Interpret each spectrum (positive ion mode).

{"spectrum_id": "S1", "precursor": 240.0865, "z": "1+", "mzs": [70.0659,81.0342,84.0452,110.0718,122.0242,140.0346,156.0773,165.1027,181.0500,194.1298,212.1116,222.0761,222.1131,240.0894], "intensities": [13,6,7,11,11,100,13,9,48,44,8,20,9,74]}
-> Ion formula C11H14NO5+; adduct and structure open. Confidence 0.99. Eluted at 5.4 min.
Assigned peaks: 70.0659 C4H8N+ | 81.0342 C5H5O+ | 84.0452 C4H6NO+ | 122.0242 C6H4NO2+ | 140.0346 C6H6NO3+ | 181.0500 C9H9O4+ loss of C2H5NO | 222.0761 C11H12NO4+ loss of H2O | 240.0894 precursor

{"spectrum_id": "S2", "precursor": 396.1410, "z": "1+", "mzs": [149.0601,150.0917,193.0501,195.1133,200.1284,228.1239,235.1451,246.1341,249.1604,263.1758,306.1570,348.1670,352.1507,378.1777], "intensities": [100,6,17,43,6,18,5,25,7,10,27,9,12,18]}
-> No confident match or formula. Eluted at 5.5 min.

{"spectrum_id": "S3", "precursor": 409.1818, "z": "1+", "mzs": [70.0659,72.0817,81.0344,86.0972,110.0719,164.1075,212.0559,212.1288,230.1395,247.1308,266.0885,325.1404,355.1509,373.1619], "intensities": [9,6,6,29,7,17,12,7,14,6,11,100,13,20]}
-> Ion C16H29N2O10+, likely [M+H]+ of C16H28N2O10; structure open. Likely class: Carboxylic acids and derivatives. Confidence 0.96. Eluted at 5.4 min.
Assigned peaks: 70.0659 C4H8N+ | 72.0817 C4H10N+ | 81.0344 C5H5O+ | 86.0972 C5H12N+ | 164.1075 C10H14NO+ | 212.0559 C9H10NO5+ | 212.1288 C11H18NO3+ | 230.1395 C11H20NO4+ | 247.1308 C10H19N2O5+ | 266.0885 C9H16NO8+ | 325.1404 C15H21N2O6+ loss of CH8O4 | 355.1509 C16H23N2O7+ loss of 3 H2O | 373.1619 C16H25N2O8+ loss of 2 H2O

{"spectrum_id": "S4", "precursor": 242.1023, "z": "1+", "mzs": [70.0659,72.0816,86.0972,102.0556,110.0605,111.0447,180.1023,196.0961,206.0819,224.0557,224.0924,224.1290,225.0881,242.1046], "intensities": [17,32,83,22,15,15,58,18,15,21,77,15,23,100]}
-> Ion formula C11H16NO5+; adduct and structure open. Confidence 0.99. Eluted at 5.2 min.
Assigned peaks: 70.0659 C4H8N+ | 72.0816 C4H10N+ | 86.0972 C5H12N+ | 102.0556 C4H8NO2+ | 110.0605 C6H8NO+ | 111.0447 C6H7O2+ | 180.1023 C10H14NO2+ loss of CH2O3 | 206.0819 C11H12NO3+ loss of 2 H2O | 224.0924 C11H14NO4+ loss of H2O | 242.1046 precursor

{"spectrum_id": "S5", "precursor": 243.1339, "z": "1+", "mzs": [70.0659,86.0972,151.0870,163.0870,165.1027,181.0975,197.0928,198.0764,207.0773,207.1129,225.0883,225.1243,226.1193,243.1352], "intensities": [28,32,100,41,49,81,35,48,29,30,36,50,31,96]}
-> Ion formula C11H19N2O4+; adduct and structure open. Confidence 1.00. Eluted at 5.4 min.
Assigned peaks: 70.0659 C4H8N+ | 86.0972 C5H12N+ | 151.0870 C8H11N2O+ loss of C3H8O3 | 163.0870 C9H11N2O+ loss of C2H8O3 | 165.1027 C9H13N2O+ loss of C2H6O3 | 181.0975 C9H13N2O2+ loss of C2H6O2 | 197.0928 C9H13N2O3+ loss of C2H6O | 198.0764 C9H12NO4+ loss of C2H7N | 207.1129 C11H15N2O2+ loss of 2 H2O | 225.1243 C11H17N2O3+ loss of H2O | 243.1352 precursor

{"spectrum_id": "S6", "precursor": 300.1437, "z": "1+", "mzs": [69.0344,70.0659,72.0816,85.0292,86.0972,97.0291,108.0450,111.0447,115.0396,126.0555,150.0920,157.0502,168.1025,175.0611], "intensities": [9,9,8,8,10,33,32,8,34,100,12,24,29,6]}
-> Ion formula C14H22NO6+; adduct and structure open. Confidence 1.00. Eluted at 5.5 min.
Assigned peaks: 69.0344 C4H5O+ | 70.0659 C4H8N+ | 72.0816 C4H10N+ | 85.0292 C4H5O2+ | 86.0972 C5H12N+ | 97.0291 C5H5O2+ | 108.0450 C6H6NO+ | 111.0447 C6H7O2+ | 115.0396 C5H7O3+ | 126.0555 C6H8NO2+ | 150.0920 C9H12NO+ | 157.0502 C7H9O4+ | 168.1025 C9H14NO2+ | 175.0611 C7H11O5+

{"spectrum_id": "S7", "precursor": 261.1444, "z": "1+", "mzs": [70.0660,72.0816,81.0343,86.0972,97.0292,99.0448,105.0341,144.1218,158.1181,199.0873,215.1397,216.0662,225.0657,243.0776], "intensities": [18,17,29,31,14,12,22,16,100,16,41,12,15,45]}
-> Ion C11H21N2O5+, likely [M+H]+ of C11H20N2O5; structure open. Likely class: Carboxylic acids and derivatives. Confidence 0.93. Eluted at 5.4 min.
Assigned peaks: 70.0660 C4H8N+ | 72.0816 C4H10N+ | 81.0343 C5H5O+ | 86.0972 C5H12N+ | 97.0292 C5H5O2+ | 99.0448 C5H7O2+ | 105.0341 C7H5O+ | 158.1181 C8H16NO2+ | 215.1397 C10H19N2O3+ loss of CH2O2

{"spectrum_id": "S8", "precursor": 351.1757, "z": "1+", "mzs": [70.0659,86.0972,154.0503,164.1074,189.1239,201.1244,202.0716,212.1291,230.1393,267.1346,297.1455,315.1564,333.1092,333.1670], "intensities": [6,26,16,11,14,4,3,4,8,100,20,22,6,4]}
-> Ion C14H27N2O8+, likely [M+H]+ of C14H26N2O8; structure open. Likely class: Carboxylic acids and derivatives. Confidence 0.99. Eluted at 5.5 min.
Assigned peaks: 70.0659 C4H8N+ | 86.0972 C5H12N+ | 154.0503 C7H8NO3+ | 164.1074 C10H14NO+ | 189.1239 C8H17N2O3+ | 230.1393 C11H20NO4+ | 267.1346 C13H19N2O4+ loss of CH8O4 | 297.1455 C14H21N2O5+ loss of 3 H2O | 315.1564 C14H23N2O6+ loss of 2 H2O | 333.1670 C14H25N2O7+ loss of H2O
Chance of each structure for C14H26N2O8 [M+H]+: CC(C)CC(NCC(=O)C(O)C(O)C(O)CO)C(=O)NCC(=O)O (in silico), p=0.10 | CC(C)CC(NC(C=O)C(O)C(O)C(O)CO)C(=O)NCC(=O)O (in silico), p=0.03 | none of these, p=0.87

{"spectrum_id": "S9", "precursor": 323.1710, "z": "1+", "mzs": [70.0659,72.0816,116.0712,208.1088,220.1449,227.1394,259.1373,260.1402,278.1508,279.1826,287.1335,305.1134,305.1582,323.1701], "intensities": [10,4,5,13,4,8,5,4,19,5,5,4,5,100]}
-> No confident match or formula. Eluted at 5.4 min.

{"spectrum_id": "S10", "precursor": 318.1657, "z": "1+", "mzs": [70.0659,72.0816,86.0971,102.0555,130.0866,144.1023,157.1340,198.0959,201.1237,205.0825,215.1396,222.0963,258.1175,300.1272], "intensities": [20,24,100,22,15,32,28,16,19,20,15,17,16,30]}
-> Ion C13H24N3O6+, likely [M+H]+ of C13H23N3O6; structure open. Confidence 1.00. Eluted at 5.2 min.
Assigned peaks: 70.0659 C4H8N+ | 72.0816 C4H10N+ | 86.0971 C5H12N+ | 102.0555 C4H8NO2+ | 130.0866 C6H12NO2+ | 144.1023 C7H14NO2+ | 157.1340 C8H17N2O+ | 201.1237 C9H17N2O3+ | 205.0825 C7H13N2O5+ | 215.1396 C10H19N2O3+

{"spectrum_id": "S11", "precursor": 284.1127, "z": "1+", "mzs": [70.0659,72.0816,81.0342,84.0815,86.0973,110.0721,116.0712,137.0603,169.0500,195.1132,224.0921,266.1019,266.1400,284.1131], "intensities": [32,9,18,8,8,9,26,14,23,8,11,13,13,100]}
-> Ion C13H18NO6+, likely [M+H]+ of C13H17NO6; structure open. Confidence 0.79. Eluted at 5.6 min.
Assigned peaks: 70.0659 C4H8N+ | 72.0816 C4H10N+ | 81.0342 C5H5O+ | 84.0815 C5H10N+ | 86.0973 C5H12N+ | 116.0712 C5H10NO2+ | 137.0603 C8H9O2+ | 169.0500 C8H9O4+ | 224.0921 C11H14NO4+ loss of C2H4O2 | 284.1131 precursor

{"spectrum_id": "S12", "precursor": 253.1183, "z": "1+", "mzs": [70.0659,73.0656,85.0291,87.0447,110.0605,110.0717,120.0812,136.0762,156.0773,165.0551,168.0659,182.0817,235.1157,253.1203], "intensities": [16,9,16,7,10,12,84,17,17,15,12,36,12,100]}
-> Ion formula C12H17N2O4+; adduct and structure open. Confidence 0.99. Eluted at 5.3 min.
Assigned peaks: 70.0659 C4H8N+ | 73.0656 C4H9O+ | 85.0291 C4H5O2+ | 87.0447 C4H7O2+ | 110.0605 C6H8NO+ | 120.0812 C8H10N+ | 136.0762 C8H10NO+ | 165.0551 C9H9O3+ loss of C3H8N2O | 168.0659 C8H10NO3+ loss of C4H7NO | 182.0817 C9H12NO3+ loss of C3H5NO | 253.1203 precursor

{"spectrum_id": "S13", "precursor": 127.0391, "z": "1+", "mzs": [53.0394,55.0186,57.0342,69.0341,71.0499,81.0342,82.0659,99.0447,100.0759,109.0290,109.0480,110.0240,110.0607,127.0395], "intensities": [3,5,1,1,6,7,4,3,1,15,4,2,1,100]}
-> Ion formula C6H7O3+; adduct and structure open. Confidence 1.00. Eluted at 5.4 min.
Assigned peaks: 53.0394 C4H5+ loss of C2H2O3 | 55.0186 C3H3O+ loss of C3H4O2 | 57.0342 C3H5O+ loss of C3H2O2 | 69.0341 C4H5O+ loss of C2H2O2 | 71.0499 C4H7O+ loss of C2O2 | 81.0342 C5H5O+ loss of CH2O2 | 99.0447 C5H7O2+ loss of CO | 109.0290 C6H5O2+ loss of H2O | 127.0395 precursor

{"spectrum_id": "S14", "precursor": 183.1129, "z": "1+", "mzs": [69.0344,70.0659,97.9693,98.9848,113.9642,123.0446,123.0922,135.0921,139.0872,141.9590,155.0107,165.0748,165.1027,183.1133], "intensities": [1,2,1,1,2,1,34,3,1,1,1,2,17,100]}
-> Ion formula C9H15N2O2+; adduct and structure open. Confidence 0.95. Eluted at 5.2 min.
Assigned peaks: 70.0659 C4H8N+ | 123.0922 C7H11N2+ loss of C2H4O2 | 135.0921 C8H11N2+ loss of CH4O2 | 165.1027 C9H13N2O+ loss of H2O | 183.1133 precursor

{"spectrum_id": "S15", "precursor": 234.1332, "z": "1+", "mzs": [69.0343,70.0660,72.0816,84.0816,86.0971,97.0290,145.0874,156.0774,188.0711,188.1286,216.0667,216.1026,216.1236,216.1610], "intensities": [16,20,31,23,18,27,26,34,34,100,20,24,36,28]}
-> Ion C10H20NO5+, likely [M+H]+ of C10H19NO5; structure open. Likely class: Carboxylic acids and derivatives. Confidence 0.96. Eluted at 5.5 min.
Assigned peaks: 69.0343 C4H5O+ | 70.0660 C4H8N+ | 72.0816 C4H10N+ | 84.0816 C5H10N+ | 86.0971 C5H12N+ | 97.0290 C5H5O2+ | 145.0874 C7H13O3+ loss of C3H7NO2 | 188.1286 C9H18NO3+ loss of CH2O2 | 216.1236 C10H18NO4+ loss of H2O

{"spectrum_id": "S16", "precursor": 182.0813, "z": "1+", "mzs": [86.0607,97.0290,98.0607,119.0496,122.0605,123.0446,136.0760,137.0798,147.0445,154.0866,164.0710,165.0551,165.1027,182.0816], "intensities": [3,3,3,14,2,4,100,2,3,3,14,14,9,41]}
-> Ion formula C9H12NO3+; adduct and structure open. Likely class: Carboxylic acids and derivatives. Confidence 1.00. Co-elutes with S12, which gives this ion as a fragment: possibly formed in the source. Eluted at 5.3 min.
Assigned peaks: 119.0496 C8H7O+ loss of CH5NO2 | 123.0446 C7H7O2+ loss of C2H5NO | 136.0760 C8H10NO+ loss of CH2O2 | 164.0710 C9H10NO2+ loss of H2O | 165.0551 C9H9O3+ loss of NH3 | 182.0816 precursor

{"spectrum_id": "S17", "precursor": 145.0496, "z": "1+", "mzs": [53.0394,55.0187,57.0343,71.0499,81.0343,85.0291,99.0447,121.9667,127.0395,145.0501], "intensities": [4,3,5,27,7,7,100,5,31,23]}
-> Ion formula C6H9O4+; adduct and structure open. Confidence 1.00. Eluted at 5.4 min.
Assigned peaks: 57.0343 C3H5O+ loss of C3H4O3 | 71.0499 C4H7O+ loss of C2H2O3 | 81.0343 C5H5O+ loss of CH2O2 + H2O | 85.0291 C4H5O2+ loss of C2H4O2 | 99.0447 C5H7O2+ loss of CH2O2 | 127.0395 C6H7O3+ loss of H2O | 145.0501 precursor

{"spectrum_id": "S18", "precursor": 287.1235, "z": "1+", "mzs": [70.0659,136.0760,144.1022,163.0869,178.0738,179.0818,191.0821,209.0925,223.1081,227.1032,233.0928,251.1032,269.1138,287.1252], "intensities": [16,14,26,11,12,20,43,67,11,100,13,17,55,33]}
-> Ion formula C12H19N2O6+; adduct and structure open. Confidence 0.99. Eluted at 5.6 min.
Assigned peaks: 70.0659 C4H8N+ | 136.0760 C8H10NO+ | 144.1022 C7H14NO2+ | 163.0869 C9H11N2O+ | 178.0738 C9H10N2O2+• | 179.0818 C9H11N2O2+ | 191.0821 C10H11N2O2+ loss of C2H8O4 | 209.0925 C10H13N2O3+ loss of C2H6O3 | 223.1081 C11H15N2O3+ loss of CH2O2 + H2O | 227.1032 C10H15N2O4+ loss of C2H4O2 | 233.0928 C12H13N2O3+ loss of 3 H2O | 251.1032 C12H15N2O4+ loss of 2 H2O | 269.1138 C12H17N2O5+ loss of H2O | 287.1252 precursor

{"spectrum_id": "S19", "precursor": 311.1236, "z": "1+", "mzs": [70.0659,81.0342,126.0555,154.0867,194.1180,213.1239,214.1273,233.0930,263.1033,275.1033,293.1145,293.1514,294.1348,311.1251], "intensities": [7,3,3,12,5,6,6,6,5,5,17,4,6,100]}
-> Ion C14H19N2O6+, likely [M+H]+ of C14H18N2O6; structure open. Confidence 0.71. Eluted at 5.4 min.
Assigned peaks: 70.0659 C4H8N+ | 81.0342 C5H5O+ | 126.0555 C6H8NO2+ | 154.0867 C8H12NO2+ | 194.1180 C11H16NO2+ | 213.1239 C10H17N2O3+ loss of C4H2O3 | 233.0930 C12H13N2O3+ loss of C2H6O3 | 263.1033 C13H15N2O4+ loss of CH4O2 | 275.1033 C14H15N2O4+ loss of 2 H2O | 293.1145 C14H17N2O5+ loss of H2O | 311.1251 precursor

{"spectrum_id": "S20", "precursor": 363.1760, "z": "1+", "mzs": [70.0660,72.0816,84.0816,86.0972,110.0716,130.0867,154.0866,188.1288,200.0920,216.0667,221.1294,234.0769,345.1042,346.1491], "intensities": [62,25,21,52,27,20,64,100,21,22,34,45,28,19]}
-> Formula only (level 4): ion C15H27N2O8+; adduct uncertain. Eluted at 5.6 min.
Assigned peaks: 70.0660 C4H8N+ | 72.0816 C4H10N+ | 84.0816 C5H10N+ | 86.0972 C5H12N+ | 130.0867 C6H12NO2+ | 154.0866 C8H12NO2+ | 188.1288 C9H18NO3+ | 200.0920 C9H14NO4+ | 216.0667 C12H10NO3+ | 221.1294 C12H17N2O2+ | 234.0769 C12H12NO4+

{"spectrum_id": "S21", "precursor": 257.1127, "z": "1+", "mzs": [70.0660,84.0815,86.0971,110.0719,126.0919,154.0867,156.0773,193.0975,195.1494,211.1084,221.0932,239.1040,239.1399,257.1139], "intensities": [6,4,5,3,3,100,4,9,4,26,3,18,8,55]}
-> Ion formula C11H17N2O5+; adduct and structure open. Likely class: Carboxylic acids and derivatives. Confidence 1.00. Eluted at 5.5 min.
Assigned peaks: 70.0660 C4H8N+ | 86.0971 C5H12N+ | 154.0867 C8H12NO2+ | 193.0975 C10H13N2O2+ loss of CH2O2 + H2O | 211.1084 C10H15N2O3+ loss of CH2O2 | 239.1040 C11H15N2O4+ loss of H2O | 257.1139 precursor

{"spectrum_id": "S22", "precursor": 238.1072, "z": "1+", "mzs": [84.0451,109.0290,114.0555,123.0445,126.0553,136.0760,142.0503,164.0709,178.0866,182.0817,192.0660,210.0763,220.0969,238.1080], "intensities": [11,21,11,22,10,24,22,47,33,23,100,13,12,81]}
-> Ion C12H16NO4+, likely [M+H]+ of C12H15NO4; structure open. Confidence 0.71. Eluted at 5.5 min.
Assigned peaks: 84.0451 C4H6NO+ | 109.0290 C6H5O2+ | 114.0555 C5H8NO2+ | 123.0445 C7H7O2+ | 126.0553 C6H8NO2+ | 136.0760 C8H10NO+ | 142.0503 C6H8NO3+ loss of C6H8O | 164.0709 C9H10NO2+ loss of C3H6O2 | 178.0866 C10H12NO2+ loss of C2H4O2 | 182.0817 C9H12NO3+ loss of C3H4O | 192.0660 C10H10NO3+ loss of C2H6O | 210.0763 C10H12NO4+ loss of C2H4 | 220.0969 C12H14NO3+ loss of H2O | 238.1080 precursor

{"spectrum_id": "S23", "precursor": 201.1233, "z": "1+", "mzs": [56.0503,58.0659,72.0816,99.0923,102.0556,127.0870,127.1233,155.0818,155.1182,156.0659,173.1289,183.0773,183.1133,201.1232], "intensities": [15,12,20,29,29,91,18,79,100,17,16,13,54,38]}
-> Ion formula C9H17N2O3+; adduct and structure open. Confidence 1.00. Eluted at 5.3 min.
Assigned peaks: 56.0503 C3H6N+ | 58.0659 C3H8N+ | 72.0816 C4H10N+ | 99.0923 C5H11N2+ | 102.0556 C4H8NO2+ loss of C5H9NO | 127.0870 C6H11N2O+ loss of C3H6O2 | 127.1233 C7H15N2+ loss of C2H2O3 | 155.0818 C7H11N2O2+ loss of C2H6O | 155.1182 C8H15N2O+ loss of CH2O2 | 156.0659 C7H10NO3+ loss of C2H7N | 173.1289 C8H17N2O2+ loss of CO | 183.1133 C9H15N2O2+ loss of H2O | 201.1232 precursor

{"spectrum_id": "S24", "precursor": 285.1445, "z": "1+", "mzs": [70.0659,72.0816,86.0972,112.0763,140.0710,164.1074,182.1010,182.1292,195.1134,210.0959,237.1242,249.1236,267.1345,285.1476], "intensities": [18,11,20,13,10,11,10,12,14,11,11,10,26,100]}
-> Unassigned. Eluted at 5.4 min.

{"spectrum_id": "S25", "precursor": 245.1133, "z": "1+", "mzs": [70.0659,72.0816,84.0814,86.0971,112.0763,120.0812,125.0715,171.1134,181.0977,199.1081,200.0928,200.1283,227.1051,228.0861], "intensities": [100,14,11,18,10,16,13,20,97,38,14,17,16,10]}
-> Ion formula C10H17N2O5+; adduct and structure open. Likely class: Carboxylic acids and derivatives. Confidence 1.00. Eluted at 5.3 min.
Assigned peaks: 70.0659 C4H8N+ | 72.0816 C4H10N+ | 84.0814 C5H10N+ | 86.0971 C5H12N+ | 112.0763 C6H10NO+ | 120.0812 C8H10N+ | 125.0715 C6H9N2O+ | 171.1134 C8H15N2O2+ loss of C2H2O3 | 181.0977 C9H13N2O2+ loss of CH2O2 + H2O | 199.1081 C9H15N2O3+ loss of CH2O2 | 200.0928 C9H14NO4+ loss of CH3NO

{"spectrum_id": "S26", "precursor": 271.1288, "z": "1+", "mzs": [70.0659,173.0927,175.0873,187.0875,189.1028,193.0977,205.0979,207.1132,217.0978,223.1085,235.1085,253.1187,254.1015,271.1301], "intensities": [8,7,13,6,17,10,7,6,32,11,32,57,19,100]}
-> Ion formula C12H19N2O5+; adduct and structure open. Confidence 0.99. Eluted at 5.2 min.
Assigned peaks: 70.0659 C4H8N+ | 173.0927 C7H13N2O3+ loss of C5H6O2 | 175.0873 C10H11N2O+ loss of C2H8O4 | 187.0875 C11H11N2O+ loss of CH8O4 | 189.1028 C11H13N2O+ loss of CH6O4 | 193.0977 C10H13N2O2+ loss of C2H6O3 | 205.0979 C11H13N2O2+ loss of CH6O3 | 207.1132 C11H15N2O2+ loss of CH2O2 + H2O | 217.0978 C12H13N2O2+ loss of 3 H2O | 223.1085 C11H15N2O3+ loss of CH4O2 | 235.1085 C12H15N2O3+ loss of 2 H2O | 253.1187 C12H17N2O4+ loss of H2O | 271.1301 precursor

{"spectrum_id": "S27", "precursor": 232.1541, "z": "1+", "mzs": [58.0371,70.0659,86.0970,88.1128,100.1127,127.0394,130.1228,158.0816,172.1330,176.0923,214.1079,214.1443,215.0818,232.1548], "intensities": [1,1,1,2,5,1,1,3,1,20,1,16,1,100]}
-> Ion formula C11H22NO4+; adduct and structure open. Confidence 0.99. Eluted at 5.5 min.
Assigned peaks: 70.0659 C4H8N+ | 86.0970 C5H12N+ | 88.1128 C5H14N+ | 100.1127 C6H14N+ | 127.0394 C6H7O3+ | 130.1228 C7H16NO+ | 158.0816 C7H12NO3+ loss of C4H10O | 176.0923 C7H14NO4+ loss of C4H8 | 214.1443 C11H20NO3+ loss of H2O | 232.1548 precursor

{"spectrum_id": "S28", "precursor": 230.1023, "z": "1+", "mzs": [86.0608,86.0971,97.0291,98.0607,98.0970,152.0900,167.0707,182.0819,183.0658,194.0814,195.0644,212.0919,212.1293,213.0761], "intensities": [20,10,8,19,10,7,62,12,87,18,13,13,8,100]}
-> Ion formula C10H16NO5+; adduct and structure open. Confidence 1.00. Eluted at 5.3 min.
Assigned peaks: 86.0608 C4H8NO+ | 86.0971 C5H12N+ | 97.0291 C5H5O2+ | 98.0607 C5H8NO+ | 98.0970 C6H12N+ | 167.0707 C9H11O3+ loss of CH5NO2 | 182.0819 C9H12NO3+ loss of CH4O2 | 183.0658 C9H11O4+ loss of CH5NO | 194.0814 C10H12NO3+ loss of 2 H2O | 212.0919 C10H14NO4+ loss of H2O | 213.0761 C10H13O5+ loss of NH3

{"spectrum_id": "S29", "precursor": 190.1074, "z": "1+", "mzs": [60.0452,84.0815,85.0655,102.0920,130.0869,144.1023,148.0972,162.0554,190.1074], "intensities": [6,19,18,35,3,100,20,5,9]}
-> Ion formula C8H16NO4+; adduct and structure open. Confidence 1.00. Eluted at 5.4 min.
Assigned peaks: 60.0452 C2H6NO+ | 84.0815 C5H10N+ | 85.0655 C5H9O+ | 102.0920 C5H12NO+ loss of C3H4O3 | 144.1023 C7H14NO2+ loss of CH2O2 | 148.0972 C6H14NO3+ loss of C2H2O | 190.1074 precursor

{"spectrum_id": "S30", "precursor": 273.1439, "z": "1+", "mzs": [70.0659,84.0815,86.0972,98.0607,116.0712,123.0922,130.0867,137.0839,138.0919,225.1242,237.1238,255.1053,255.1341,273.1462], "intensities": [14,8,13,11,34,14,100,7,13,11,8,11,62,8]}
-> Ion C12H21N2O5+, likely [M+H]+ of C12H20N2O5; structure open. Likely class: Carboxylic acids and derivatives. Confidence 0.83. Eluted at 5.5 min.
Assigned peaks: 70.0659 C4H8N+ | 84.0815 C5H10N+ | 86.0972 C5H12N+ | 98.0607 C5H8NO+ | 116.0712 C5H10NO2+ | 123.0922 C7H11N2+ | 130.0867 C6H12NO2+ | 138.0919 C8H12NO+ | 225.1242 C11H17N2O3+ loss of CH4O2 | 237.1238 C12H17N2O3+ loss of 2 H2O | 255.1341 C12H19N2O4+ loss of H2O | 273.1462 precursor

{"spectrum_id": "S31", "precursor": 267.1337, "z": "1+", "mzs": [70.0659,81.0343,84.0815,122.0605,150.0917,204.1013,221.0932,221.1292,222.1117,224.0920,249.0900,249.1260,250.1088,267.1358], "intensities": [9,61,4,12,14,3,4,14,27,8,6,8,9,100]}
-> Ion C13H19N2O4+, likely [M+H]+ of C13H18N2O4; structure open. Confidence 0.95. Eluted at 5.7 min.
Assigned peaks: 70.0659 C4H8N+ | 81.0343 C5H5O+ | 84.0815 C5H10N+ | 122.0605 C7H8NO+ | 150.0917 C9H12NO+ | 221.0932 C11H13N2O3+ loss of C2H6O | 221.1292 C12H17N2O2+ loss of CH2O2 | 224.0920 C11H14NO4+ loss of C2H5N | 250.1088 C13H16NO4+ loss of NH3 | 267.1358 precursor

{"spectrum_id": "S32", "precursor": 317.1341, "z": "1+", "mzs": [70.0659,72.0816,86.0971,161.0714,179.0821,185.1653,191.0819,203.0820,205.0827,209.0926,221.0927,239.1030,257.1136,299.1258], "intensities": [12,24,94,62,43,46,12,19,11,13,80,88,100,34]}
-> Ion C13H21N2O7+, likely [M+H]+ of C13H20N2O7; structure open. Confidence 0.96. Eluted at 5.6 min.
Assigned peaks: 70.0659 C4H8N+ | 72.0816 C4H10N+ | 86.0971 C5H12N+ | 161.0714 C9H9N2O+ | 179.0821 C9H11N2O2+ | 185.1653 C10H21N2O+ | 191.0819 C10H11N2O2+ | 203.0820 C11H11N2O2+ | 205.0827 C7H13N2O5+ | 209.0926 C10H13N2O3+ | 221.0927 C11H13N2O3+ loss of C2H8O4 | 239.1030 C11H15N2O4+ loss of C2H6O3 | 257.1136 C11H17N2O5+ loss of C2H4O2 | 299.1258 C13H19N2O6+ loss of H2O

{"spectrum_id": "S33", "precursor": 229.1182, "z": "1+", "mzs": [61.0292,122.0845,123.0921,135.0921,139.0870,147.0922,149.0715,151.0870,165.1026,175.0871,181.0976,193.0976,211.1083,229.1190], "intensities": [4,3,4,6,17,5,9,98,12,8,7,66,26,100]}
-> Ion formula C10H17N2O4+; adduct and structure open. Confidence 1.00. Eluted at 5.5 min.
Assigned peaks: 61.0292 C2H5O2+ | 135.0921 C8H11N2+ loss of C2H6O4 | 139.0870 C7H11N2O+ loss of C3H6O3 | 147.0922 C9H11N2+ loss of CH6O4 | 149.0715 C8H9N2O+ loss of C2H8O3 | 151.0870 C8H11N2O+ loss of C2H6O3 | 165.1026 C9H13N2O+ loss of CH2O2 + H2O | 175.0871 C10H11N2O+ loss of 3 H2O | 181.0976 C9H13N2O2+ loss of CH4O2 | 193.0976 C10H13N2O2+ loss of 2 H2O | 211.1083 C10H15N2O3+ loss of H2O | 229.1190 precursor

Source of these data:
Source given for the study: cereal vinegar sediment (food)
MS platform: Q Exactive HF-X
This injection: extract: 80% methanol; material: cereal vinegar sediment; method: positive mode, HSS T3, Q Exactive HF-X
Title: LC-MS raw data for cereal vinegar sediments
Keywords: cereal vinegar sediment, LC-MS
